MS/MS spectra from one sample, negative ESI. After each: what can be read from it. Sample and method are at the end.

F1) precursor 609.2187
| 59.014 | 21.9 | "C2H3O2-"
| 117.035 | 37.1 | "C8H5O-"
| 119.050 | 19.3 | "C8H7O-"
| 133.029 | 5.5 | "C8H5O2-"
| 143.050 | 6.8 | "C10H7O-"
| 145.030 | 100.0 | "C9H5O2-"
| 146.033 | 5.4 |
| 161.024 | 14.4 | "C9H5O3-"
| 163.040 | 30.5 | "C9H7O3-"
| 187.040 | 16.6 | "C11H7O3-"
| 521.239 | 25.1 |
Call: Ion formula C29H37O14-; adduct and structure open. (p = 0.97). Collision energy 27.5.

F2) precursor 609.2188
| 59.014 | 12.0 | "C2H3O2-"
| 68.998 | 7.2 | "C3HO2-"
| 117.035 | 17.5 | "C8H5O-"
| 119.050 | 64.7 | "C8H7O-"
| 143.050 | 30.9 | "C10H7O-"
| 145.030 | 51.7 | "C9H5O2-"
| 163.040 | 100.0 | "C9H7O3-"
| 187.040 | 67.6 | "C11H7O3-"
| 461.218 | 13.3 | "C25H33O8-"
| 521.239 | 17.9 |
Call: Ion formula C29H37O14-; adduct and structure open. (p = 0.97). Collision energy 27.5.

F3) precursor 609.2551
| 59.014 | 70.1 | "C2H3O2-"
| 71.014 | 10.9 | "C3H3O2-"
| 83.050 | 3.0 | "C5H7O-"
| 89.024 | 9.1 | "C3H5O3-"
| 95.050 | 6.4 | "C6H7O-"
| 101.025 | 9.9 | "C4H5O3-"
| 109.066 | 4.9 | "C7H9O-"
| 113.024 | 4.3 | "C5H5O3-"
| 119.035 | 4.3 | "C4H7O4-"
| 163.113 | 8.5 | "C11H15O-"
| 177.092 | 10.8 | "C11H13O2-"
| 195.103 | 2.9 | "C11H15O3-"
| 207.103 | 15.0 | "C12H15O3-"
| 239.092 | 3.3 | "C12H15O5-"
| 387.166 | 65.3 | "C18H27O9-"
| 388.169 | 4.3 |
| 609.255 | 100.0 | "C30H41O13- (precursor)"
Call: Ion formula C30H41O13-; adduct and structure open. (p = 1.00). Collision energy 27.5.

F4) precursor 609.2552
| 59.014 | 74.3 | "C2H3O2-"
| 71.014 | 14.9 | "C3H3O2-"
| 89.024 | 12.5 | "C3H5O3-"
| 95.050 | 6.0 | "C6H7O-"
| 101.024 | 10.6 | "C4H5O3-"
| 113.024 | 6.5 | "C5H5O3-"
| 119.036 | 4.0 | "C4H7O4-"
| 135.045 | 9.0 | "C8H7O2-"
| 163.113 | 7.0 | "C11H15O-"
| 177.092 | 8.3 | "C11H13O2-"
| 207.103 | 14.2 | "C12H15O3-"
| 239.092 | 5.1 | "C12H15O5-"
| 285.040 | 4.7 |
| 387.166 | 100.0 | "C18H27O9-"
| 388.169 | 7.1 |
| 609.255 | 81.8 | "C30H41O13- (precursor)"
Call: Likely formula C30H42O13 ([M-H]-, ion C30H41O13-). (p = 0.99). Collision energy 27.5.

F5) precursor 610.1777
| 54.998 | 6.9 |
| 59.014 | 14.0 | "C2H3O2-"
| 60.926 | 6.8 |
| 71.014 | 100.0 | "C3H3O2-"
| 113.061 | 93.7 | "C6H9O2-"
| 115.004 | 70.5 | "C4H3O4-"
| 133.014 | 90.1 | "C4H5O5-"
| 133.030 | 12.2 | "C8H5O2-"
| 135.045 | 17.2 | "C8H7O2-"
| 161.025 | 9.5 | "C9H5O3-"
| 197.048 | 6.7 |
| 229.072 | 35.5 | "C10H13O6-"
| 256.077 | 6.1 | "C18H10NO-"
| 258.193 | 7.2 |
| 367.267 | 7.1 |
| 370.917 | 7.0 |
Call: C27H32NO15- fits the precursor and fragments; [M-H]- of C27H33NO15. Structure not assigned. Collision energy 27.5.

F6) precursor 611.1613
| 81.035 | 15.9 | "C5H5O-"
| 83.014 | 13.1 | "C4H3O2-"
| 97.029 | 9.2 | "C5H5O2-"
| 123.045 | 30.1 | "C7H7O2-"
| 125.024 | 32.8 | "C6H5O3-"
| 137.024 | 12.2 | "C7H5O3-"
| 167.035 | 46.3 | "C8H7O4-"
| 179.035 | 12.9 | "C9H7O4-"
| 197.046 | 15.0 | "C9H9O5-"
| 209.045 | 100.0 | "C10H9O5-"
| 239.056 | 76.2 | "C11H11O6-"
| 269.066 | 28.2 | "C12H13O7-"
| 329.088 | 20.5 | "C14H17O9-"
| 371.077 | 44.0 |
| 401.087 | 32.3 |
| 431.093 | 8.1 |
| 449.136 | 12.1 |
| 491.119 | 19.9 | "C23H23O12-"
Call: Likely formula C27H32O16 ([M-H]-, ion C27H31O16-). (p = 0.99). Collision energy 27.5.

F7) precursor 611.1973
| 109.029 | 4.9 | "C6H5O2-"
| 123.009 | 6.6 |
| 138.032 | 12.3 | "C7H6O3-•"
| 139.004 | 18.8 |
| 153.056 | 8.3 | "C8H9O3-"
| 161.024 | 4.3 | "C9H5O3-"
| 205.050 | 6.7 | "C11H9O4-"
| 217.014 | 4.8 |
| 247.061 | 5.7 | "C13H11O5-"
| 371.076 | 5.0 |
| 386.100 | 10.3 |
| 389.124 | 18.1 | "C20H21O8-"
| 401.125 | 23.6 | "C21H21O8-"
| 413.125 | 6.4 | "C22H21O8-"
| 419.135 | 7.9 | "C21H23O9-"
| 431.135 | 19.3 | "C22H23O9-"
| 449.145 | 100.0 | "C22H25O10-"
| 450.147 | 9.8 |
Call: Likely formula C28H36O15 ([M-H]-, ion C28H35O15-). Likely class: Lignan glycosides. (p = 0.99). Collision energy 27.5.

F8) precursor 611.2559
| 59.014 | 63.6 | "C2H3O2-"
| 61.988 | 4.8 |
| 71.014 | 37.7 | "C3H3O2-"
| 72.993 | 6.3 | "C2HO3-"
| 85.029 | 6.8 | "C4H5O2-"
| 89.025 | 26.1 | "C3H5O3-"
| 99.045 | 28.9 | "C5H7O2-"
| 101.024 | 15.7 | "C4H5O3-"
| 113.025 | 12.0 | "C5H5O3-"
| 119.035 | 9.3 | "C4H7O4-"
| 135.045 | 4.8 | "C8H7O2-"
| 189.129 | 7.9 | "C13H17O-"
| 207.139 | 46.9 | "C13H19O2-"
| 251.129 | 100.0 | "C14H19O4-"
| 252.132 | 6.0 |
| 431.192 | 96.8 | "C20H31O10-"
| 432.195 | 7.4 |
| 611.255 | 84.4 | "C26H43O16- (precursor)"
Call: Likely formula C26H44O16 ([M-H]-, ion C26H43O16-). (p = 0.91). Collision energy 27.5.

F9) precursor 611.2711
| 59.014 | 54.9 | "C2H3O2-"
| 71.014 | 9.5 | "C3H3O2-"
| 89.025 | 6.3 | "C3H5O3-"
| 101.025 | 7.0 | "C4H5O3-"
| 119.050 | 7.5 | "C8H7O-"
| 135.045 | 4.3 | "C8H7O2-"
| 137.024 | 3.4 | "C7H5O3-"
| 137.097 | 7.6 | "C9H13O-"
| 163.040 | 5.7 | "C9H7O3-"
| 163.076 | 3.6 | "C10H11O2-"
| 163.113 | 4.8 | "C11H15O-"
| 179.108 | 3.6 | "C11H15O2-"
| 207.103 | 7.9 | "C12H15O3-"
| 387.166 | 24.3 | "C18H27O9-"
| 447.121 | 3.5 |
| 549.272 | 4.9 | "C29H41O10- (loss of CH2O3)"
| 551.250 | 7.3 | "C28H39O11- (loss of C2H4O2)"
| 611.271 | 100.0 | "C30H43O13- (precursor)"
Call: Ion formula C30H43O13-; adduct and structure open. (p = 1.00). Collision energy 27.5.

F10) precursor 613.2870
| 59.014 | 44.9 | "C2H3O2-"
| 71.014 | 7.1 | "C3H3O2-"
| 89.024 | 3.1 | "C3H5O3-"
| 101.024 | 3.7 | "C4H5O3-"
| 135.045 | 5.3 | "C8H7O2-"
| 139.113 | 12.4 | "C9H15O-"
| 161.024 | 4.8 | "C9H5O3-"
| 163.113 | 4.8 | "C11H15O-"
| 181.123 | 6.5 | "C11H17O2-"
| 183.103 | 11.0 | "C10H15O3-"
| 207.102 | 5.3 | "C12H15O3-"
| 225.113 | 8.4 | "C12H17O4-"
| 243.123 | 4.9 | "C12H19O5-"
| 369.155 | 2.8 | "C18H25O8-"
| 387.165 | 4.8 |
| 553.266 | 6.8 | "C28H41O11- (loss of C2H4O2)"
| 595.274 | 6.9 |
| 613.286 | 100.0 | "C30H45O13- (precursor)"
Call: Ion formula C30H45O13-; adduct and structure open. (p = 0.95). Collision energy 27.5.

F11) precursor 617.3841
| 117.035 | 27.1 |
| 119.050 | 7.6 | "C8H7O-"
| 145.030 | 100.0 | "C9H5O2-"
| 617.385 | 95.1 | "C39H53O6- (precursor)"
Call: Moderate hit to 3-O-E-p-coumaroyl alphitolic acid, OC(=O)C12CCC(C(=C)C)C1C1CCC3C4(C)CC(O)C(OC(=O)C=Cc5ccc(O)cc5)C(C)(C)C4CCC3(C)C1(C)CC2; C39H54O6 as [M-H]-. The formula is firmer than the structure. Belongs to Lipids and lipid-like molecules / Prenol lipids. Collision energy 27.5.

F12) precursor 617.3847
| 117.035 | 28.6 |
| 119.050 | 7.3 | "C8H7O-"
| 145.030 | 95.0 | "C9H5O2-"
| 617.385 | 100.0 | "C39H53O6- (precursor)"
Call: Tentative: 3-O-E-p-coumaroyl alphitolic acid (C39H54O6, [M-H]-), C=C(C)C1CCC2(C(=O)O)CCC3(C)C(CCC4C5(C)CC(O)C(OC(=O)C=Cc6ccc(O)cc6)C(C)(C)C5CCC43C)C12, or a close isomer. Collision energy 27.5.

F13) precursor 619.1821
| 59.014 | 13.8 | "C2H3O2-"
| 71.014 | 5.1 | "C3H3O2-"
| 72.993 | 11.2 | "C2HO3-"
| 93.035 | 16.5 | "C6H5O-"
| 117.035 | 35.8 | "C8H5O-"
| 119.050 | 58.7 | "C8H7O-"
| 135.045 | 30.7 | "C8H7O2-"
| 145.030 | 100.0 | "C9H5O2-"
| 148.053 | 6.2 |
| 161.024 | 4.4 | "C9H5O3-"
| 163.040 | 58.2 | "C9H7O3-"
| 181.051 | 80.4 | "C9H9O4-"
| 267.123 | 5.3 |
| 327.254 | 4.2 |
| 387.165 | 8.2 |
| 473.145 | 87.4 | "C24H25O10-"
| 474.149 | 10.1 |
Call: Ion formula C33H31O12-; adduct and structure open. (p = 0.96). Collision energy 27.5.

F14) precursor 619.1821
| 59.014 | 23.6 | "C2H3O2-"
| 71.014 | 7.1 | "C3H3O2-"
| 72.993 | 12.0 | "C2HO3-"
| 93.035 | 16.2 | "C6H5O-"
| 101.024 | 6.3 | "C4H5O3-"
| 117.035 | 32.2 | "C8H5O-"
| 119.050 | 65.1 | "C8H7O-"
| 135.045 | 34.4 | "C8H7O2-"
| 145.030 | 100.0 | "C9H5O2-"
| 148.053 | 5.8 |
| 161.025 | 9.5 | "C9H5O3-"
| 163.040 | 58.1 | "C9H7O3-"
| 179.035 | 6.2 | "C9H7O4-"
| 181.051 | 79.0 | "C9H9O4-"
| 387.166 | 13.9 |
| 473.145 | 84.5 | "C24H25O10-"
| 474.149 | 8.9 |
| 487.341 | 8.9 |
Call: Ion formula C33H31O12-; adduct and structure open. (p = 0.96). Collision energy 27.5.

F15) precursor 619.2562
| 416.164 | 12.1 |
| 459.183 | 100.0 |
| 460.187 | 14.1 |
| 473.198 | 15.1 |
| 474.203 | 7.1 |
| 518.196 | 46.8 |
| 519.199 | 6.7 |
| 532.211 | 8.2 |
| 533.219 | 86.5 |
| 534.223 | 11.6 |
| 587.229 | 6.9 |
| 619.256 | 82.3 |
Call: Not annotated. Collision energy 27.5.

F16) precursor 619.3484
| 59.014 | 100.0 | "C2H3O2-"
| 559.328 | 14.5 | "C32H47O8- (loss of C2H4O2)"
Call: Ion formula C34H51O10-; adduct and structure open. (p = 1.00). Collision energy 27.5.

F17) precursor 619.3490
| 59.014 | 100.0 | "C2H3O2-"
| 559.328 | 86.9 | "C32H47O8- (loss of C2H4O2)"
| 560.331 | 15.5 |
Call: Ion formula C34H51O10-; adduct and structure open. (p = 1.00). Collision energy 27.5.

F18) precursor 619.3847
| 59.014 | 100.0 | "C2H3O2-"
| 71.014 | 25.3 | "C3H3O2-"
| 73.029 | 9.1 | "C3H5O2-"
| 83.014 | 6.0 | "C4H3O2-"
| 85.030 | 14.0 | "C4H5O2-"
| 99.009 | 4.6 | "C4H3O3-"
| 101.024 | 36.0 | "C4H5O3-"
| 113.025 | 11.2 | "C5H5O3-"
| 161.046 | 17.0 | "C6H9O5-"
| 457.332 | 16.3 | "C29H45O4-"
| 559.363 | 5.7 |
| 619.385 | 15.0 | "C35H55O9- (precursor)"
Call: Ion formula C35H55O9-; adduct and structure open. (p = 1.00). Collision energy 27.5.

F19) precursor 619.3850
| 59.014 | 100.0 | "C2H3O2-"
| 71.014 | 4.1 | "C3H3O2-"
| 85.030 | 4.1 | "C4H5O2-"
| 161.024 | 4.2 | "C9H5O3-"
| 487.340 | 4.0 |
Call: Ion formula C35H55O9-; adduct and structure open. (p = 1.00). Collision energy 27.5.

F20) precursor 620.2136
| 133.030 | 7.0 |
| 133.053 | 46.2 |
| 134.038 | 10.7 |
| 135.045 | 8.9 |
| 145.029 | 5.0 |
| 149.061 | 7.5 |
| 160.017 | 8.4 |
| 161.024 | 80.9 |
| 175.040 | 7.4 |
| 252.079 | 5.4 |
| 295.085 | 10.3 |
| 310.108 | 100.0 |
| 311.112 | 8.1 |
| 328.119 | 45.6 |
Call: Unknown. Collision energy 27.5.

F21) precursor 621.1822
| 59.014 | 10.6 | "C2H3O2-"
| 71.014 | 7.1 | "C3H3O2-"
| 72.993 | 58.0 | "C2HO3-"
| 85.029 | 4.9 | "C4H5O2-"
| 113.025 | 4.0 | "C5H5O3-"
| 123.045 | 17.7 | "C7H7O2-"
| 133.030 | 4.6 | "C8H5O2-"
| 135.045 | 46.6 | "C8H7O2-"
| 161.025 | 8.8 | "C9H5O3-"
| 177.019 | 8.0 | "C9H5O4-"
| 179.035 | 39.6 | "C9H7O4-"
| 197.045 | 69.0 | "C9H9O5-"
| 359.102 | 5.6 |
| 401.109 | 7.2 | "C17H21O11-"
| 459.151 | 100.0 | "C20H27O12-"
| 460.153 | 8.3 |
| 561.291 | 5.0 |
| 579.301 | 4.8 |
Call: Likely formula C29H34O15 ([M-H]-, ion C29H33O15-). (p = 0.82). Collision energy 27.5.
Candidates for C29H34O15 [M-H]-, with the chance of each: Crenatoside, CC1OC(OC2C(OC(=O)C=Cc3ccc(O)c(O)c3)C(CO)OC3OCC(c4ccc(O)c(O)c4)OC32)C(O)C(O)C1O: 15%; isocrenatoside, CC1OC(OC2C(O)C(COC(=O)C=Cc3ccc(O)c(O)c3)OC3OCC(c4ccc(O)c(O)c4)OC32)C(O)C(O)C1O: 8%; CC1OC(OCC2OC3OCC(c4ccc(O)c(O)c4)OC3C(OC(=O)C=Cc3ccc(O)c(O)c3)C2O)C(O)C(O)C1O: 5%; something else: 72%

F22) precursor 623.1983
| 59.014 | 26.7 | "C2H3O2-"
| 61.988 | 7.1 |
| 109.029 | 6.4 | "C6H5O2-"
| 117.035 | 31.2 | "C8H5O-"
| 119.050 | 49.9 | "C8H7O-"
| 121.030 | 7.9 | "C7H5O2-"
| 135.045 | 6.7 | "C8H7O2-"
| 143.051 | 9.7 | "C10H7O-"
| 145.030 | 100.0 | "C9H5O2-"
| 146.033 | 7.0 |
| 161.024 | 14.0 | "C9H5O3-"
| 163.040 | 63.6 | "C9H7O3-"
| 187.040 | 16.9 | "C11H7O3-"
| 227.035 | 6.5 | "C13H7O4-"
| 267.066 | 18.2 | "C16H11O4-"
| 311.056 | 48.9 | "C17H11O6-"
| 475.197 | 8.0 |
| 535.219 | 28.0 | "C27H35O11- (loss of C2O4)"
Call: Likely formula C29H36O15 ([M-H]-, ion C29H35O15-). (p = 0.92). Collision energy 27.5.

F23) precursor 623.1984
| 59.014 | 7.7 | "C2H3O2-"
| 117.035 | 36.6 | "C8H5O-"
| 119.050 | 11.2 | "C8H7O-"
| 133.030 | 5.3 | "C8H5O2-"
| 135.045 | 9.1 | "C8H7O2-"
| 145.029 | 100.0 | "C9H5O2-"
| 146.033 | 4.3 |
| 149.046 | 13.7 | "C5H9O5-"
| 161.024 | 11.7 | "C9H5O3-"
| 163.040 | 14.3 | "C9H7O3-"
| 179.035 | 6.5 | "C9H7O4-"
| 227.035 | 8.1 | "C13H7O4-"
| 253.051 | 4.9 | "C15H9O4-"
| 311.056 | 4.8 |
| 399.087 | 5.2 |
| 417.097 | 8.3 |
| 535.219 | 33.0 | "C27H35O11- (loss of C2O4)"
| 536.224 | 4.6 |
Call: Likely formula C29H36O15 ([M-H]-, ion C29H35O15-). (p = 0.93). Collision energy 27.5.

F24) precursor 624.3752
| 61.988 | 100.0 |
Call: Ion formula C33H54NO10-; adduct and structure open. (p = 0.92). Collision energy 27.5.

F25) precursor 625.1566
| 61.988 | 6.5 |
| 72.993 | 10.7 | "C2HO3-"
| 93.035 | 4.5 | "C6H5O-"
| 109.030 | 8.3 | "C6H5O2-"
| 119.050 | 13.0 | "C8H7O-"
| 133.030 | 20.7 | "C8H5O2-"
| 135.045 | 90.2 | "C8H7O2-"
| 137.024 | 8.4 | "C7H5O3-"
| 161.024 | 100.0 | "C9H5O3-"
| 162.028 | 4.1 |
| 163.040 | 8.5 | "C9H7O3-"
| 179.035 | 97.3 | "C9H7O4-"
| 181.051 | 16.4 | "C9H9O4-"
| 197.045 | 12.0 | "C9H9O5-"
| 281.066 | 5.4 |
| 343.082 | 21.5 | "C18H15O7-"
| 461.109 | 20.5 | "C22H21O11-"
| 479.119 | 19.2 |
Call: Likely formula C31H30O14 ([M-H]-, ion C31H29O14-). (p = 0.99). Collision energy 27.5.

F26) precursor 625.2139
| 59.014 | 6.4 | "C2H3O2-"
| 96.960 | 7.3 |
| 108.022 | 46.2 | "C6H4O2-•"
| 109.030 | 32.0 | "C6H5O2-"
| 116.929 | 8.8 |
| 117.035 | 32.7 | "C8H5O-"
| 119.050 | 7.5 | "C8H7O-"
| 133.030 | 4.5 | "C8H5O2-"
| 135.046 | 7.2 | "C8H7O2-"
| 145.030 | 100.0 | "C9H5O2-"
| 152.012 | 45.4 | "C7H4O4-•"
| 153.019 | 13.4 | "C7H5O4-"
| 161.025 | 11.2 | "C9H5O3-"
| 163.040 | 12.3 | "C9H7O3-"
| 179.035 | 6.3 | "C9H7O4-"
| 313.072 | 4.2 | "C17H13O6-"
| 327.216 | 4.2 |
| 537.234 | 31.4 | "C27H37O11- (loss of C2O4)"
Call: Tentative composition C29H37O15-. (p = 0.63). Collision energy 27.5.

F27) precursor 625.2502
| 59.014 | 31.2 | "C2H3O2-"
| 134.037 | 30.3 | "C8H6O2-•"
| 135.045 | 7.1 | "C8H7O2-"
| 147.045 | 6.7 | "C9H7O2-"
| 149.061 | 8.0 | "C9H9O2-"
| 160.016 | 12.0 |
| 175.040 | 17.4 | "C10H7O3-"
| 176.048 | 17.2 | "C10H8O3-•"
| 191.071 | 18.7 | "C11H11O3-"
| 193.050 | 30.5 | "C10H9O4-"
| 209.118 | 20.3 | "C12H17O3-"
| 235.061 | 34.8 | "C12H11O5-"
| 265.071 | 11.5 |
| 269.139 | 100.0 | "C14H21O5-"
| 295.082 | 16.0 |
| 355.103 | 7.4 | "C16H19O9-"
| 449.203 | 10.6 |
| 625.250 | 35.4 | "C30H41O14- (precursor)"
Call: Likely formula C30H42O14 ([M-H]-, ion C30H41O14-). (p = 0.98). Collision energy 27.5.

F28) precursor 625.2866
| 85.029 | 3.5 | "C4H5O2-"
| 96.960 | 3.4 |
| 108.022 | 66.4 | "C6H4O2-•"
| 109.030 | 39.2 | "C6H5O2-"
| 116.928 | 2.9 |
| 117.035 | 6.8 | "C8H5O-"
| 135.045 | 4.4 | "C8H7O2-"
| 145.030 | 16.6 | "C9H5O2-"
| 152.012 | 54.0 | "C7H4O4-•"
| 153.020 | 16.1 | "C7H5O4-"
| 161.024 | 8.9 | "C9H5O3-"
| 163.041 | 3.7 | "C9H7O3-"
| 179.035 | 3.7 | "C9H7O4-"
| 211.134 | 3.6 | "C12H19O3-"
| 313.073 | 2.9 | "C17H13O6-"
| 327.218 | 7.7 | "C18H31O5-"
| 537.234 | 6.0 | "C27H37O11- (loss of C4H8O2)"
| 625.287 | 100.0 | "C31H45O13- (precursor)"
Call: Likely formula C31H46O13 ([M-H]-, ion C31H45O13-). (p = 0.75). Collision energy 27.5.

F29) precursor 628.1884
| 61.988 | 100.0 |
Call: The ion is best explained as C27H34NO16-. Collision energy 27.5.

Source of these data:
Organism listed for the study: Perilla frutescens
MS platform: Q Exactive
Dataset: Reference metabolome of Perilla frutescens, several tissues, redundant spectra removed
